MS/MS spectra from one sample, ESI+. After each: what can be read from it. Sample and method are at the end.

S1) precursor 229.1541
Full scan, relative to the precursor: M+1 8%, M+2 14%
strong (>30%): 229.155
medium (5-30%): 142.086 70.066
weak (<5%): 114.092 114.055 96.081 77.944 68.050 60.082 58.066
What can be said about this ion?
The ion is C11H21N2O3+. Class: Carboxylic acids and derivatives. Estimated probability 0.99. It comes off at 596 s.
Assigned peaks: 58.066 = C3H8N+ (C8H13NO3 lost) | 60.082 = C3H10N+ (C8H11NO3 lost) | 68.050 = C4H6N+ (C7H15NO3 lost) | 70.066 = C4H8N+ (C7H13NO3 lost) | 96.081 = C6H10N+ (C5H11NO3 lost) | 114.092 = C6H12NO+ (C5H9NO2 lost) | 142.086 = C7H12NO2+ (C4H9NO lost) | 229.155 = C11H21N2O3+ (precursor)
Candidates for C11H20N2O3 [M]+, with the chance of each: Tmap, CC(C(=O)N1CCCC1C(=O)[O-])[N+](C)(C)C: 30% | not listed: 70%

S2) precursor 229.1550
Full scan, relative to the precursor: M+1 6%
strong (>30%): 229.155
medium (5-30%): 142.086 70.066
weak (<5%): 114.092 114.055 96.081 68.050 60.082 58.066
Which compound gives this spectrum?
The ion is C11H21N2O3+. Estimated probability 0.99. It comes off at 574 s.
Assigned peaks: 58.066 = C3H8N+ (C8H13NO3 lost) | 60.082 = C3H10N+ (C8H11NO3 lost) | 68.050 = C4H6N+ (C7H15NO3 lost) | 70.066 = C4H8N+ (C7H13NO3 lost) | 96.081 = C6H10N+ (C5H11NO3 lost) | 114.055 = C5H8NO2+ (C6H13NO lost) | 114.092 = C6H12NO+ (C5H9NO2 lost) | 142.086 = C7H12NO2+ (C4H9NO lost) | 229.155 = C11H21N2O3+ (precursor)
Candidates for C11H20N2O3 [M]+, with the chance of each: Tmap, CC(C(=O)N1CCCC1C(=O)[O-])[N+](C)(C)C: 30% | not listed: 70%

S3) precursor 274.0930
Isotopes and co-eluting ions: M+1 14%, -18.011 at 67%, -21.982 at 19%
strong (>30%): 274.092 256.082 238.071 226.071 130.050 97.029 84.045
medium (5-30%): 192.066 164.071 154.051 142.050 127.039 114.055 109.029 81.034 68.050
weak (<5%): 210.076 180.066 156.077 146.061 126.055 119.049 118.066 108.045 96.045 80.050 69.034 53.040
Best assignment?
The ion is C11H16NO7+. Class: Carboxylic acids and derivatives. Estimated probability 0.99. It comes off at 593 s.
Assigned peaks: 68.050 = C4H6N+ | 69.034 = C4H5O+ | 81.034 = C5H5O+ (C6H11NO6 lost) | 84.045 = C4H6NO+ (C7H10O6 lost) | 97.029 = C5H5O2+ (C6H11NO5 lost) | 109.029 = C6H5O2+ (C5H11NO5 lost) | 114.055 = C5H8NO2+ (C6H8O5 lost) | 127.039 = C6H7O3+ (C5H9NO4 lost) | 130.050 = C5H8NO3+ (C6H8O4 lost) | 142.050 = C6H8NO3+ (C5H8O4 lost) | 154.051 = C7H8NO3+ (C4H8O4 lost) | 164.071 = C9H10NO2+ (C2H6O5 lost) | 192.066 = C10H10NO3+ (CH6O4 lost) | 226.071 = C10H12NO5+ (CH4O2 lost) | 238.071 = C11H12NO5+ (2 H2O lost) | 256.082 = C11H14NO6+ (H2O lost) | 274.092 = C11H16NO7+ (precursor)
Candidates for C11H17NO8 [M+H-H2O]+, with the chance of each: N-Fructosyl pyroglutamate, O=C(O)C1CCC(=O)N1CC1(O)OC(CO)C(O)C1O: 12% | O=C(O)C1CCC(=O)N1CC1(O)OCC(O)C(O)C1O: 7% | O=C(CN1C(=O)CCC1C(=O)O)C(O)C(O)C(O)CO: 4% | not listed: 77%

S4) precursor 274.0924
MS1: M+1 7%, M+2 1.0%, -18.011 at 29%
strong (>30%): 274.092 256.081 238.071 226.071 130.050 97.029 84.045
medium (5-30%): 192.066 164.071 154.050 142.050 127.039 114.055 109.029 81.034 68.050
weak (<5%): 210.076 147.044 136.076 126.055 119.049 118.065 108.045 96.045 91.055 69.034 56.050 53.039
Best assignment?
The ion is C11H16NO7+. Estimated probability 0.99. It comes off at 570 s.
Assigned peaks: 68.050 = C4H6N+ | 69.034 = C4H5O+ | 81.034 = C5H5O+ (C6H11NO6 lost) | 84.045 = C4H6NO+ (C7H10O6 lost) | 97.029 = C5H5O2+ (C6H11NO5 lost) | 109.029 = C6H5O2+ (C5H11NO5 lost) | 114.055 = C5H8NO2+ (C6H8O5 lost) | 127.039 = C6H7O3+ (C5H9NO4 lost) | 130.050 = C5H8NO3+ (C6H8O4 lost) | 142.050 = C6H8NO3+ (C5H8O4 lost) | 154.050 = C7H8NO3+ (C4H8O4 lost) | 164.071 = C9H10NO2+ (C2H6O5 lost) | 192.066 = C10H10NO3+ (CH6O4 lost) | 226.071 = C10H12NO5+ (CH4O2 lost) | 238.071 = C11H12NO5+ (2 H2O lost) | 256.081 = C11H14NO6+ (H2O lost) | 274.092 = C11H16NO7+ (precursor)
Candidates for C11H17NO8 [M+H-H2O]+, with the chance of each: N-Fructosyl pyroglutamate, O=C(O)C1CCC(=O)N1CC1(O)OC(CO)C(O)C1O: 12% | O=C(O)C1CCC(=O)N1CC1(O)OCC(O)C(O)C1O: 7% | O=C(CN1C(=O)CCC1C(=O)O)C(O)C(O)C(O)CO: 4% | not listed: 77%

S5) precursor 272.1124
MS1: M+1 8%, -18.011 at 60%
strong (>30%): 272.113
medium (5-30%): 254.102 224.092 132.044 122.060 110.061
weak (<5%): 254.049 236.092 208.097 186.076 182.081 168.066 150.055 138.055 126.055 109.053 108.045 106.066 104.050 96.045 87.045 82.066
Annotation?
Tentative composition C12H18NO6+. Estimated probability 0.76. It comes off at 575 s.
Assigned peaks: 82.066 = C5H8N+ (C7H10O6 lost) | 87.045 = C4H7O2+ (C8H11NO4 lost) | 96.045 = C5H6NO+ (C7H12O5 lost) | 104.050 = C7H6N+ (C5H12O6 lost) | 106.066 = C7H8N+ (C5H10O6 lost) | 108.045 = C6H6NO+ (C6H12O5 lost) | 109.053 = C6H7NO+• | 110.061 = C6H8NO+ (C6H10O5 lost) | 122.060 = C7H8NO+ (C5H10O5 lost) | 126.055 = C6H8NO2+ (C6H10O4 lost) | 132.044 = C8H6NO+ (C4H12O5 lost) | 138.055 = C7H8NO2+ (C5H10O4 lost) | 150.055 = C8H8NO2+ (C4H10O4 lost) | 168.066 = C8H10NO3+ (C4H8O3 lost) | 182.081 = C9H12NO3+ (C3H6O3 lost) | 208.097 = C11H14NO3+ (CH2O2 + H2O lost) | 224.092 = C11H14NO4+ (CH4O2 lost) | 236.092 = C12H14NO4+ (2 H2O lost) | 254.102 = C12H16NO5+ (H2O lost) | 272.113 = C12H18NO6+ (precursor)

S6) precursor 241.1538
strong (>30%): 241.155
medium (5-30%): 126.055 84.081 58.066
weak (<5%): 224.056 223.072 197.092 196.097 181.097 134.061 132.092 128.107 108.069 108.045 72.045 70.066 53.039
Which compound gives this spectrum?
The ion is C12H21N2O3+. Estimated probability 1.00. It comes off at 585 s.
Assigned peaks: 58.066 = C3H8N+ (C9H13NO3 lost) | 70.066 = C4H8N+ (C8H13NO3 lost) | 72.045 = C3H6NO+ (C9H15NO2 lost) | 84.081 = C5H10N+ (C7H11NO3 lost) | 108.045 = C6H6NO+ (C6H15NO2 lost) | 126.055 = C6H8NO2+ (C6H13NO lost) | 128.107 = C7H14NO+ (C5H7NO2 lost) | 181.097 = C9H13N2O2+ (C3H8O lost) | 196.097 = C10H14NO3+ (C2H7N lost) | 197.092 = C9H13N2O3+ (C3H8 lost) | 241.155 = C12H21N2O3+ (precursor)
Candidates, with the chance of each: N,N-dimethyl-prolyl-proline, C[N+]1(C)CCCC1C(=O)N1CCCC1C(=O)O as [M]+: 30% | CN(C)CCC=CC(=O)N1CCCC1C(=O)O as [M+H]+ (in silico): 3% | not listed: 67%

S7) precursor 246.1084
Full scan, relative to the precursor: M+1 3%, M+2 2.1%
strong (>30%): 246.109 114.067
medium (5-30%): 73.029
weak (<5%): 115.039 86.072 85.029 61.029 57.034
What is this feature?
Tentative composition C9H16N3O5+. Estimated probability 0.84. It comes off at 570 s.
Assigned peaks: 73.029 = C3H5O2+ (C6H11N3O3 lost) | 114.067 = C4H8N3O+ (C5H8O4 lost) | 246.109 = C9H16N3O5+ (precursor)

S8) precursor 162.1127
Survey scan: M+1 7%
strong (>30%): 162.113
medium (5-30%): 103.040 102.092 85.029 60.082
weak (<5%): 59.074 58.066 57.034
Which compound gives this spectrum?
The ion is C7H16NO3+. Estimated probability 1.00. It comes off at 587 s.
Assigned peaks: 57.034 = C3H5O+ (C4H11NO2 lost) | 58.066 = C3H8N+ (C4H8O3 lost) | 60.082 = C3H10N+ (C4H6O3 lost) | 85.029 = C4H5O2+ (C3H11NO lost) | 102.092 = C5H12NO+ (C2H4O2 lost) | 103.040 = C4H7O3+ (C3H9N lost) | 162.113 = C7H16NO3+ (precursor)

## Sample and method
Organism: Homo sapiens
Mass spectrometer: Thermo Q Exactive HF hybrid Orbitrap
Clinical group: peanut allergic
Time: infancy
Material: feces
Sample: allergic infant: Allergic infant; chromatography: HILIC; SeQuant ZIC-pHILIC (150 x 2.1 mm,5um)
Study: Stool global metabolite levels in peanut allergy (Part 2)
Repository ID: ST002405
